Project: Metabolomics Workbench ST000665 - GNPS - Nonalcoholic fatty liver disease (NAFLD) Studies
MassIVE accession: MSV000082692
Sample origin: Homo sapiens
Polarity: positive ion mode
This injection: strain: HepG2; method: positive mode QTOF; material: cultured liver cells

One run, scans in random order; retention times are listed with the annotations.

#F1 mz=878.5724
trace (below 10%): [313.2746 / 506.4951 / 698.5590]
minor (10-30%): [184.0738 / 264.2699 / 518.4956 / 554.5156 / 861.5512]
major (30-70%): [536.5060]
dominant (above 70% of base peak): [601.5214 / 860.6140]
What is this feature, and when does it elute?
Ion formula C45H85NO13P+; adduct and structure open. Elutes at 5.7 min.
Peak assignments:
- m/z 184.0738 C5H15NO4P+
- m/z 264.2699 C18H34N+
- m/z 313.2746 C19H37O3+
- m/z 506.4951 C33H64NO2+
- m/z 518.4956 C34H64NO2+
- m/z 536.5060 C34H66NO3+
- m/z 554.5156 C34H68NO4+
- m/z 601.5214 C39H69O4+
- m/z 698.5590 C40H76NO8+
- m/z 861.5512 C45H82O13P+

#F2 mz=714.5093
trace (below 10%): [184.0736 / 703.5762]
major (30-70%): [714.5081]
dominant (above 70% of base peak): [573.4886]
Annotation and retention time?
Fragments are those of a phosphatidylethanolamine. Mass fits PE 34:3, C39H72NO8P, as [M+H]+. Elutes at 6.0 min.
Peak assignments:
- m/z 573.4886 C37H65O4+
- m/z 714.5081 C39H73NO8P+ precursor

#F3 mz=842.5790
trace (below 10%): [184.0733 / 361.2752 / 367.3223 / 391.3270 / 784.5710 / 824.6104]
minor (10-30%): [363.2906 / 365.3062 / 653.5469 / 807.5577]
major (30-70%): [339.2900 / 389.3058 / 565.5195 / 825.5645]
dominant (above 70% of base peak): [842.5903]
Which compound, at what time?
phosphatidylinositol; PI 33:0; C42H81O13P; [M+NH4]+. Elutes at 5.8 min.
Peak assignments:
- m/z 339.2900 C21H39O3+
- m/z 361.2752 C23H37O3+
- m/z 363.2906 C23H39O3+
- m/z 365.3062 C23H41O3+
- m/z 367.3223 C23H43O3+
- m/z 389.3058 C25H41O3+
- m/z 565.5195 C36H69O4+
- m/z 653.5469 C36H78O7P+
- m/z 784.5710 C40H83NO11P+

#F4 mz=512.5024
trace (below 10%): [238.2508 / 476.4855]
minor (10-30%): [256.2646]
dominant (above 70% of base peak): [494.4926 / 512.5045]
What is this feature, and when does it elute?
[M+H]+ of Cer 32:0;O2, C32H65NO3. Elutes at 6.5 min.
Peak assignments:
- m/z 256.2646 C16H34NO+
- m/z 476.4855 C32H62NO+
- m/z 494.4926 C32H64NO2+
- m/z 512.5045 C32H66NO3+ precursor

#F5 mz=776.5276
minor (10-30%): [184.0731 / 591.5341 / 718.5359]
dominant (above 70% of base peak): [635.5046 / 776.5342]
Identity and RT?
Level 4: C44H75NO8P+. Elutes at 6.2 min.
Peak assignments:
- m/z 184.0731 C5H15NO4P+
- m/z 591.5341 C38H71O4+
- m/z 635.5046 C42H67O4+

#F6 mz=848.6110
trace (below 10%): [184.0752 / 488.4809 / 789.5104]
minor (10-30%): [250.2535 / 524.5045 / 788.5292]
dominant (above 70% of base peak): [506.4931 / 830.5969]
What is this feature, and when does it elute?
Ion C45H86NO13+, likely [M+H]+ of C45H85NO13; structure open. Likely class: Sphingolipids. Elutes at 5.6 min.
Peak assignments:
- m/z 184.0752 C12H10NO+
- m/z 250.2535 C17H32N+
- m/z 488.4809 C33H62NO+
- m/z 506.4931 C33H64NO2+
- m/z 524.5045 C33H66NO3+
- m/z 830.5969 C45H84NO12+

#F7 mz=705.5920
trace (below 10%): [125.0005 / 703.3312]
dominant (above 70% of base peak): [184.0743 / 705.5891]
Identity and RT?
Fragments are those of a sphingomyelin. Mass fits SM 34:0;O2, C39H81N2O6P, as [M+H]+. Sum composition; the individual chains are not resolved. Elutes at 6.2 min.
Peak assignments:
- m/z 125.0005 C2H6O4P+
- m/z 184.0743 C5H15NO4P+
- m/z 705.5891 C39H82N2O6P+ precursor

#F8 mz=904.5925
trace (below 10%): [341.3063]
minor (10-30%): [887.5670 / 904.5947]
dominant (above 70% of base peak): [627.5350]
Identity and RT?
PI 38:4, C47H83O13P, [M+NH4]+; phosphatidylinositol by its class-specific fragments. Elutes at 5.8 min.
Peak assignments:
- m/z 341.3063 C21H41O3+
- m/z 627.5350 C41H71O4+
- m/z 887.5670 C47H84O13P+
- m/z 904.5947 C47H87NO13P+ precursor

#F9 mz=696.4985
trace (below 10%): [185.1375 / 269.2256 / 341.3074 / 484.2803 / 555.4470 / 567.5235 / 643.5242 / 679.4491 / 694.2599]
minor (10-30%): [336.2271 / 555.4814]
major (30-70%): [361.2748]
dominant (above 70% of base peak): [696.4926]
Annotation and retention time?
Ion formula C39H71NO7P+; adduct and structure open. Elutes at 6.1 min.
Peak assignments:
- m/z 269.2256 C20H29+
- m/z 341.3074 C21H41O3+
- m/z 361.2748 C23H37O3+
- m/z 484.2803 C25H43NO6P+
- m/z 555.4470 C36H59O4+
- m/z 555.4814 C37H63O3+
- m/z 696.4926 C39H71NO7P+ precursor

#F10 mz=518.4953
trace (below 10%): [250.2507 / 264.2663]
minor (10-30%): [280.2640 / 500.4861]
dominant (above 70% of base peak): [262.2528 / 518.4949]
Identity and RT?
Ion formula C34H64NO2+; adduct and structure open. Elutes at 6.4 min.
Peak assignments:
- m/z 262.2528 C18H32N+
- m/z 280.2640 C18H34NO+
- m/z 500.4861 C34H62NO+
- m/z 518.4949 C34H64NO2+ precursor

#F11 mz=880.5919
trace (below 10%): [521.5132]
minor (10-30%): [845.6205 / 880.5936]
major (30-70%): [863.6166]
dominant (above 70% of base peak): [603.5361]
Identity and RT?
PI 36:2, C45H83O13P, [M+NH4]+; phosphatidylinositol by its class-specific fragments. Elutes at 5.9 min.
Peak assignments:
- m/z 603.5361 C39H71O4+
- m/z 880.5936 C45H87NO13P+ precursor

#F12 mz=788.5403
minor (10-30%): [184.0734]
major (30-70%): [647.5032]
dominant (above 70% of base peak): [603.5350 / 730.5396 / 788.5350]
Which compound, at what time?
phosphatidylserine; PS 36:2; C42H78NO10P; [M+H]+. Elutes at 5.9 min.
Peak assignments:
- m/z 603.5350 C39H71O4+
- m/z 647.5032 C36H72O7P+
- m/z 730.5396 C40H77NO8P+

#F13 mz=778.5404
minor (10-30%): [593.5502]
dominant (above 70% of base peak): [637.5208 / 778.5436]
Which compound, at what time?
Ion formula C44H77NO8P+; adduct and structure open. Elutes at 6.5 min.
Peak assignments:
- m/z 593.5502 C38H73O4+
- m/z 637.5208 C42H69O4+
- m/z 778.5436 C44H77NO8P+ precursor

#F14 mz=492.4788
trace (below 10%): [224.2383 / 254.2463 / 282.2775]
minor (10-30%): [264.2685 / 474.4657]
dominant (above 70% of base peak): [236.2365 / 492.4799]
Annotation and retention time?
Ion formula C32H62NO2+; adduct and structure open. Elutes at 6.3 min.
Peak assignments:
- m/z 224.2383 C15H30N+
- m/z 236.2365 C16H30N+
- m/z 264.2685 C18H34N+
- m/z 474.4657 C32H60NO+
- m/z 492.4799 C32H62NO2+ precursor

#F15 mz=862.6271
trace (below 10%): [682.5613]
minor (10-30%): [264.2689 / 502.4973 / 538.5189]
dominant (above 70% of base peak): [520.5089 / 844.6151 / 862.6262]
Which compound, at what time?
Hex2Cer 18:1;O2/16:0, C46H87NO13, [M+H]+ (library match). Elutes at 6.0 min.
Peak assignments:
- m/z 264.2689 C18H34N+
- m/z 502.4973 C34H64NO+
- m/z 520.5089 C34H66NO2+
- m/z 538.5189 C34H68NO3+
- m/z 682.5613 C40H76NO7+
- m/z 844.6151 C46H86NO12+
- m/z 862.6262 C46H88NO13+ precursor

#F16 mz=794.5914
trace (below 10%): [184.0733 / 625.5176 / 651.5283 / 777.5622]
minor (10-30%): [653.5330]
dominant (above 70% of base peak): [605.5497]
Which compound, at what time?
Level 3: PG 36:1 | C42H81O10P | [M+NH4]+. Elutes at 6.5 min.
Peak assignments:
- m/z 605.5497 C39H73O4+
- m/z 777.5622 C42H82O10P+

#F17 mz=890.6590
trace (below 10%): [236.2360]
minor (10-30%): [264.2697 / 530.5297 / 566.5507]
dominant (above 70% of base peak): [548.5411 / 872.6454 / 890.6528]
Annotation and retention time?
Ion C48H92NO13+, likely [M+H]+ of C48H91NO13; structure open. Elutes at 6.6 min.
Peak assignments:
- m/z 236.2360 C16H30N+
- m/z 264.2697 C18H34N+
- m/z 530.5297 C36H68NO+
- m/z 548.5411 C36H70NO2+
- m/z 566.5507 C36H72NO3+
- m/z 872.6454 C48H90NO12+
- m/z 890.6528 C48H92NO13+ precursor

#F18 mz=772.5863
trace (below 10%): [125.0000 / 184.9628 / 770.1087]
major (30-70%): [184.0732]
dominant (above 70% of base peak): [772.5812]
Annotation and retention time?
Ion formula C43H83NO8P+; adduct and structure open. Likely class: Glycerophospholipids. Elutes at 6.6 min.
Peak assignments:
- m/z 125.0000 C2H6O4P+
- m/z 184.0732 C5H15NO4P+
- m/z 772.5812 C43H83NO8P+ precursor

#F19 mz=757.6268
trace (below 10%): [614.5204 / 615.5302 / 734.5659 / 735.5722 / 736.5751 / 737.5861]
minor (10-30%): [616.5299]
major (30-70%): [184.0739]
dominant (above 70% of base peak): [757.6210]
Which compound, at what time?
[M+H]+ of SM 38:2;O2, C43H85N2O6P (rule-based lipid annotation). Elutes at 6.7 min.
Peak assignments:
- m/z 184.0739 C5H15NO4P+
- m/z 757.6210 C43H86N2O6P+ precursor

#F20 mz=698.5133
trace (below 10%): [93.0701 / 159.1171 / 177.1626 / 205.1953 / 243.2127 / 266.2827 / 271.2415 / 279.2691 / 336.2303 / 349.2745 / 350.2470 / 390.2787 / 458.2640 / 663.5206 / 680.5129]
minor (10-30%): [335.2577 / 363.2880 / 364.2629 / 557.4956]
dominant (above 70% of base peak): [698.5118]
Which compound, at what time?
Ion C39H73NO7P+, likely [M+H]+ of C39H72NO7P; structure open. Elutes at 6.6 min.
Peak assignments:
- m/z 93.0701 C7H9+
- m/z 159.1171 C12H15+
- m/z 205.1953 C15H25+
- m/z 243.2127 C18H27+
- m/z 271.2415 C20H31+
- m/z 279.2691 C19H35O+
- m/z 335.2577 C21H35O3+
- m/z 349.2745 C22H37O3+
- m/z 363.2880 C23H39O3+
- m/z 390.2787 C20H41NO4P+
- m/z 458.2640 C23H41NO6P+
- m/z 557.4956 C37H65O3+
- m/z 698.5118 C39H73NO7P+ precursor

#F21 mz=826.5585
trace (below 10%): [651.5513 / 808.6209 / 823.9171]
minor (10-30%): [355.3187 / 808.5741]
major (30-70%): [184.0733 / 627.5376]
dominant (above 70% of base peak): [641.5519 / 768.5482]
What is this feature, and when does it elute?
[M+H]+ of PS 39:4, C45H80NO10P (rule-based lipid annotation). Sum composition; the individual chains are not resolved. Elutes at 6.2 min.
Peak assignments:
- m/z 355.3187 C22H43O3+
- m/z 627.5376 C41H71O4+
- m/z 641.5519 C42H73O4+
- m/z 651.5513 C40H76O4P+

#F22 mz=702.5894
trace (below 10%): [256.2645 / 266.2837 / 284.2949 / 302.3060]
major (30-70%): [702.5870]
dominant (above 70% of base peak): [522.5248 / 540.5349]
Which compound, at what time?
Level 3: C40H79NO8 | [M+H]+ | HexCer 34:0;O2 or isomer. Sum composition; the individual chains are not resolved. Elutes at 6.5 min.
Peak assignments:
- m/z 256.2645 C16H34NO+
- m/z 266.2837 C18H36N+
- m/z 284.2949 C18H38NO+
- m/z 522.5248 C34H68NO2+
- m/z 540.5349 C34H70NO3+
- m/z 702.5870 C40H80NO8+ precursor

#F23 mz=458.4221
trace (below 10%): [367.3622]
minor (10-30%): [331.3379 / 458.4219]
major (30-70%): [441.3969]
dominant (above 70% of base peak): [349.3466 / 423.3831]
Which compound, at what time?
[M+NH4]+ of MG 24:1, C27H52O4. Elutes at 5.6 min.
Peak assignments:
- m/z 331.3379 C24H43+
- m/z 349.3466 C24H45O+
- m/z 423.3831 C27H51O3+
- m/z 441.3969 C27H53O4+
- m/z 458.4219 C27H56NO4+ precursor
